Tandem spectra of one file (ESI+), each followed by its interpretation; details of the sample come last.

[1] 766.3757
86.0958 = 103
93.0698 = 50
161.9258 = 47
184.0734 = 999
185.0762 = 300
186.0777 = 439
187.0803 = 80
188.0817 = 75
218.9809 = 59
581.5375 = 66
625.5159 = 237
Not annotated. Retention time: 5.4 min. CE 30.

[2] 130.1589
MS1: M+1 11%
74.0964 = 76 (C4H12N+ (C4H8 lost))
88.1121 = 508 (C5H14N+ (C3H6 lost))
130.1590 = 999 (C8H20N+ (precursor))
Composition C8H20N+; not identified further. Class: Organonitrogen compounds. Retention time: 5.3 min. CE 30.

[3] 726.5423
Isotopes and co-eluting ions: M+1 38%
79.0542 = 38
81.0699 = 163 (C6H9+)
83.0855 = 65 (C6H11+)
93.0699 = 44 (C7H9+)
95.0855 = 142 (C7H11+)
97.1011 = 44 (C7H13+)
107.0854 = 38
109.1012 = 72 (C8H13+)
121.1011 = 41 (C9H13+)
292.2995 = 73 (C20H38N+)
337.2733 = 999 (C21H37O3+)
339.2886 = 77 (C21H39O3+)
390.2764 = 271 (C20H41NO4P+)
585.5242 = 79 (C39H69O3+)
Likely formula C41H76NO7P ([M+H]+, ion C41H77NO7P+). Class: Glycerophospholipids. Retention time: 5.4 min. CE 30.

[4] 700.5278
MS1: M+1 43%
81.0699 = 207
83.0854 = 103
93.0699 = 62 (C7H9+)
95.0855 = 169 (C7H11+)
97.1011 = 72 (C7H13+)
109.1012 = 83 (C8H13+)
121.1011 = 69 (C9H13+)
135.1170 = 52 (C10H15+)
266.2839 = 99 (C18H36N+)
311.2579 = 192 (C19H35O3+)
337.2733 = 999 (C21H37O3+)
364.2608 = 241 (C18H39NO4P+)
390.2768 = 54
559.5090 = 56
Level 3: C39H74NO7P | [M+H]+ | PE O-34:3 or isomer. Sum composition; the individual chains are not resolved. (ether phosphatidylethanolamine). Retention time: 5.4 min. CE 30.

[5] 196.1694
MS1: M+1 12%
81.0698 = 6 (C6H9+)
84.0445 = 9 (C4H6NO+)
95.0856 = 8 (C7H11+)
196.1695 = 999 (C12H22NO+ (precursor))
Composition C12H22NO+; not identified further. Retention time: 5.3 min. CE 30.

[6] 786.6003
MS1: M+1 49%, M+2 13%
86.0964 = 90 (C5H12N+)
124.9998 = 45 (C2H6O4P+)
184.0731 = 999 (C5H15NO4P+)
786.5997 = 66 (C44H85NO8P+ (precursor))
Composition C44H85NO8P+; not identified further. Class: Glycerophospholipids. Retention time: 5.4 min. CE 30.

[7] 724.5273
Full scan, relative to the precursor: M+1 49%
79.0542 = 121 (C6H7+)
81.0699 = 159 (C6H9+)
91.0541 = 141 (C7H7+)
93.0698 = 163 (C7H9+)
95.0855 = 169 (C7H11+)
105.0698 = 115 (C8H9+)
107.0855 = 86 (C8H11+)
119.0854 = 140 (C9H11+)
121.1011 = 92 (C9H13+)
133.1011 = 97 (C10H13+)
203.1792 = 125 (C15H23+)
266.2839 = 167 (C18H36N+)
361.2733 = 999 (C23H37O3+)
364.2607 = 401 (C18H39NO4P+)
Likely formula C41H74NO7P ([M+H]+, ion C41H75NO7P+). Class: Glycerophospholipids. Retention time: 5.4 min. CE 30.

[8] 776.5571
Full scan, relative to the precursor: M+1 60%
79.0543 = 130 (C6H7+)
81.0699 = 187 (C6H9+)
91.0543 = 139 (C7H7+)
93.0699 = 175 (C7H9+)
95.0855 = 175 (C7H11+)
105.0698 = 97 (C8H9+)
107.0855 = 76 (C8H11+)
109.1012 = 76 (C8H13+)
119.0855 = 109 (C9H11+)
121.1012 = 89 (C9H13+)
292.3002 = 85 (C20H38N+)
361.2736 = 78 (C23H37O3+)
387.2891 = 999 (C25H39O3+)
390.2764 = 270 (C20H41NO4P+)
Likely formula C45H78NO7P ([M+H]+, ion C45H79NO7P+). Class: Glycerophospholipids. Retention time: 5.4 min. CE 30.

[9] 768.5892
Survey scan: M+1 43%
81.0698 = 21
86.0964 = 81 (C5H12N+)
93.0698 = 22
95.0855 = 27
124.9998 = 40 (C2H6O4P+)
184.0732 = 999 (C5H15NO4P+)
627.5339 = 238 (C41H71O4+)
768.5894 = 72 (C44H83NO7P+ (precursor))
ether phosphatidylcholine; PC O-36:4; C44H82NO7P; [M+H]+. Retention time: 5.3 min. CE 30.

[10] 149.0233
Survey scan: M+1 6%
93.0336 = 27 (C6H5O+ (C2O2 lost))
111.0439 = 18
121.0283 = 213 (C7H5O2+ (CO lost))
121.0393 = 46
149.0233 = 999 (C8H5O3+ (precursor))
Composition C8H5O3+; not identified further. May be an in-source fragment. Retention time: 5.4 min. CE 30.

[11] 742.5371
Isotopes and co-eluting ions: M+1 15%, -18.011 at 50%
71.0856 = 82 (C5H11+)
79.0542 = 68 (C6H7+)
81.0699 = 105 (C6H9+)
83.0855 = 58 (C6H11+)
85.1012 = 79 (C6H13+)
93.0698 = 106 (C7H9+)
95.0855 = 145 (C7H11+)
107.0854 = 70 (C8H11+)
109.1012 = 81 (C8H13+)
121.1011 = 57 (C9H13+)
184.0731 = 107 (C5H15NO4P+)
205.1953 = 39
313.2733 = 418 (C19H37O3+)
601.5182 = 999 (C39H69O4+)
Composition C41H77NO8P+; not identified further. Class: Glycerophospholipids. Retention time: 5.4 min. CE 30.

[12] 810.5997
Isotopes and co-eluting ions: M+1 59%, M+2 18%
86.0964 = 90 (C5H12N+)
124.9997 = 46 (C2H6O4P+)
184.0732 = 999 (C5H15NO4P+)
810.5995 = 66 (C46H85NO8P+ (precursor))
Likely formula C46H84NO8P ([M+H]+, ion C46H85NO8P+). Class: Glycerophospholipids. Retention time: 5.4 min. CE 30.

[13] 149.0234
93.0335 = 21 (C6H5O+ (C2O2 lost))
111.0438 = 20
121.0286 = 227 (C7H5O2+ (CO lost))
121.0392 = 44
149.0233 = 999 (C8H5O3+ (precursor))
Composition C8H5O3+; not identified further. May be an in-source fragment. Retention time: 5.4 min. CE 30.

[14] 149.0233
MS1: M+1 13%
93.0334 = 23 (C6H5O+ (C2O2 lost))
111.0438 = 17
121.0283 = 211 (C7H5O2+ (CO lost))
121.0393 = 39
149.0233 = 999 (C8H5O3+ (precursor))
Composition C8H5O3+; not identified further. Retention time: 5.5 min. CE 30.

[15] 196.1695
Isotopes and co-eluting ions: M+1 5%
81.0698 = 6 (C6H9+)
84.0445 = 7 (C4H6NO+)
95.0855 = 8 (C7H11+)
196.1694 = 999 (C12H22NO+ (precursor))
Composition C12H22NO+; not identified further. Retention time: 5.4 min. CE 30.

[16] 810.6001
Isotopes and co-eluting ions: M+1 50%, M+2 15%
86.0964 = 94 (C5H12N+)
124.9998 = 50 (C2H6O4P+)
184.0732 = 999 (C5H15NO4P+)
810.6000 = 62 (C46H85NO8P+ (precursor))
Likely formula C46H84NO8P ([M+H]+, ion C46H85NO8P+). Class: Glycerophospholipids. Retention time: 5.4 min. CE 30.

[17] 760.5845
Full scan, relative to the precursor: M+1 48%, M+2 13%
86.0964 = 92 (C5H12N+)
124.9998 = 48 (C2H6O4P+)
184.0732 = 999 (C5H15NO4P+)
760.5844 = 64 (C42H83NO8P+ (precursor))
Likely formula C42H82NO8P ([M+H]+, ion C42H83NO8P+). Class: Glycerophospholipids. Retention time: 5.4 min. CE 30.

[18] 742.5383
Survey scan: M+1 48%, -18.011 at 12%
71.0855 = 81 (C5H11+)
79.0541 = 58 (C6H7+)
81.0699 = 110 (C6H9+)
83.0855 = 54 (C6H11+)
85.1012 = 69 (C6H13+)
93.0699 = 101 (C7H9+)
95.0855 = 133 (C7H11+)
107.0855 = 59 (C8H11+)
109.1011 = 58 (C8H13+)
121.1011 = 59 (C9H13+)
184.0733 = 77 (C5H15NO4P+)
205.1950 = 39
313.2733 = 371 (C19H37O3+)
601.5182 = 999 (C39H69O4+)
Composition C41H77NO8P+; not identified further. Class: Glycerophospholipids. Retention time: 5.5 min. CE 30.

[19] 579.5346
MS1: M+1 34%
71.0855 = 227 (C5H11+)
81.0699 = 144 (C6H9+)
83.0855 = 110 (C6H11+)
85.1011 = 177 (C6H13+)
95.0855 = 234 (C7H11+)
97.1012 = 108 (C7H13+)
99.1170 = 14 (C7H15+)
109.1011 = 130 (C8H13+)
111.1168 = 32 (C8H15+)
123.1167 = 65 (C9H15+)
137.1325 = 28 (C10H17+)
235.2413 = 14 (C17H31+)
253.2523 = 94 (C17H33O+)
579.5339 = 999 (C37H71O4+ (precursor))
Composition C37H71O4+; not identified further. Class: Glycerolipids. Retention time: 5.4 min. CE 30.

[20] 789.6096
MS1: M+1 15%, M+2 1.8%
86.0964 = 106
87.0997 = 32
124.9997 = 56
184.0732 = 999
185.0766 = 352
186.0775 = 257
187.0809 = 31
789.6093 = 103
Not annotated. Retention time: 5.5 min. CE 30.

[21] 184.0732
86.0964 = 319 (C5H12N+ (H3PO4 lost))
104.1073 = 9
124.9998 = 218 (C2H6O4P+ (C3H9N lost))
139.1229 = 10
184.0733 = 999 (C5H15NO4P+ (precursor))
Composition C5H15NO4P+; not identified further. May be an in-source fragment. Retention time: 5.4 min. CE 30.

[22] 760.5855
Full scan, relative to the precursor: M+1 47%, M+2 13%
86.0964 = 98 (C5H12N+)
124.9999 = 51 (C2H6O4P+)
184.0733 = 999 (C5H15NO4P+)
760.5837 = 74 (C42H83NO8P+ (precursor))
Likely formula C42H82NO8P ([M+H]+, ion C42H83NO8P+). Class: Glycerophospholipids. Retention time: 5.4 min. CE 30.

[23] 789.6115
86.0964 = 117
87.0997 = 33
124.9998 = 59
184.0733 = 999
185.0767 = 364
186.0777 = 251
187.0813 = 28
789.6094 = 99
Not annotated. Retention time: 5.4 min. CE 30.

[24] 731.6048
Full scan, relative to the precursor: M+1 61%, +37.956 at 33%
86.0964 = 80 (C5H12N+)
124.9998 = 43 (C2H6O4P+)
184.0732 = 999 (C5H15NO4P+)
Composition C41H84N2O6P+; not identified further. Retention time: 5.4 min. CE 30.

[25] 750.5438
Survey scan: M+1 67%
79.0542 = 154 (C6H7+)
81.0698 = 231 (C6H9+)
91.0542 = 209 (C7H7+)
93.0699 = 187 (C7H9+)
95.0855 = 234 (C7H11+)
105.0699 = 132 (C8H9+)
107.0854 = 114 (C8H11+)
119.0855 = 175 (C9H11+)
121.1011 = 128 (C9H13+)
133.1011 = 130 (C10H13+)
203.1794 = 112 (C15H23+)
292.2996 = 132 (C20H38N+)
361.2733 = 999 (C23H37O3+)
390.2764 = 401 (C20H41NO4P+)
[M+H]+ of PE O-38:6, C43H76NO7P. Retention time: 5.4 min. CE 30.

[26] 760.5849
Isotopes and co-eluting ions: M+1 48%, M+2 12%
86.0964 = 108 (C5H12N+)
124.9997 = 57 (C2H6O4P+)
184.0732 = 999 (C5H15NO4P+)
760.5844 = 60 (C42H83NO8P+ (precursor))
Likely formula C42H82NO8P ([M+H]+, ion C42H83NO8P+). Class: Glycerophospholipids. Retention time: 5.5 min. CE 30.

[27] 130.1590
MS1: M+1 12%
74.0965 = 93 (C4H12N+ (C4H8 lost))
88.1121 = 465 (C5H14N+ (C3H6 lost))
130.1590 = 999 (C8H20N+ (precursor))
Composition C8H20N+; not identified further. Class: Organonitrogen compounds. Retention time: 5.4 min. CE 30.

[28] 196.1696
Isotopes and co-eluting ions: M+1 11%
81.0697 = 6 (C6H9+)
84.0445 = 9 (C4H6NO+)
95.0856 = 8 (C7H11+)
196.1695 = 999 (C12H22NO+ (precursor))
Composition C12H22NO+; not identified further. Retention time: 5.4 min. CE 30.

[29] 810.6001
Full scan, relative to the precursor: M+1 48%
86.0964 = 77 (C5H12N+)
124.9997 = 40 (C2H6O4P+)
184.0732 = 999 (C5H15NO4P+)
810.5997 = 59 (C46H85NO8P+ (precursor))
Likely formula C46H84NO8P ([M+H]+, ion C46H85NO8P+). Class: Glycerophospholipids. Retention time: 5.3 min. CE 30.

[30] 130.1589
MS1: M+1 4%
74.0964 = 97 (C4H12N+ (C4H8 lost))
86.0964 = 10
88.1121 = 493 (C5H14N+ (C3H6 lost))
130.1590 = 999 (C8H20N+ (precursor))
Composition C8H20N+; not identified further. Class: Organonitrogen compounds. Retention time: 5.4 min. CE 30.

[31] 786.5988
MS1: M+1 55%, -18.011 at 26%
86.0964 = 91 (C5H12N+)
124.9998 = 48 (C2H6O4P+)
184.0731 = 999 (C5H15NO4P+)
786.5999 = 65 (C44H85NO8P+ (precursor))
Composition C44H85NO8P+; not identified further. Class: Glycerophospholipids. Retention time: 5.4 min. CE 30.

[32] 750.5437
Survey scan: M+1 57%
79.0542 = 154 (C6H7+)
81.0699 = 187 (C6H9+)
91.0542 = 187 (C7H7+)
93.0699 = 151 (C7H9+)
95.0855 = 192 (C7H11+)
105.0699 = 120 (C8H9+)
107.0854 = 116 (C8H11+)
119.0855 = 188 (C9H11+)
121.1012 = 111 (C9H13+)
133.1010 = 125 (C10H13+)
203.1794 = 132 (C15H23+)
292.2994 = 138 (C20H38N+)
361.2734 = 999 (C23H37O3+)
390.2765 = 405 (C20H41NO4P+)
[M+H]+ of PE O-38:6, C43H76NO7P. Retention time: 5.4 min. CE 30.

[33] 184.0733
86.0964 = 325 (C5H12N+ (H3PO4 lost))
124.9997 = 216 (C2H6O4P+ (C3H9N lost))
139.1231 = 11
184.0733 = 999 (C5H15NO4P+ (precursor))
Composition C5H15NO4P+; not identified further. May be an in-source fragment. Retention time: 5.4 min. CE 30.

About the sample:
Organism: Homo sapiens
MS platform: Thermo Q Exactive HF hybrid Orbitrap
Study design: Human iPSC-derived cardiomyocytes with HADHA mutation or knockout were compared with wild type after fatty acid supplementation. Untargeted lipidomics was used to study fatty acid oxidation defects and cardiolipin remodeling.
Genotype: HADHA mutant
Treatment: fatty acid supplementation
Material: iPSC-derived cardiomyocytes
Time: 6 days
Method: reversed phase C18, positive mode
Mass range: lowmz
Data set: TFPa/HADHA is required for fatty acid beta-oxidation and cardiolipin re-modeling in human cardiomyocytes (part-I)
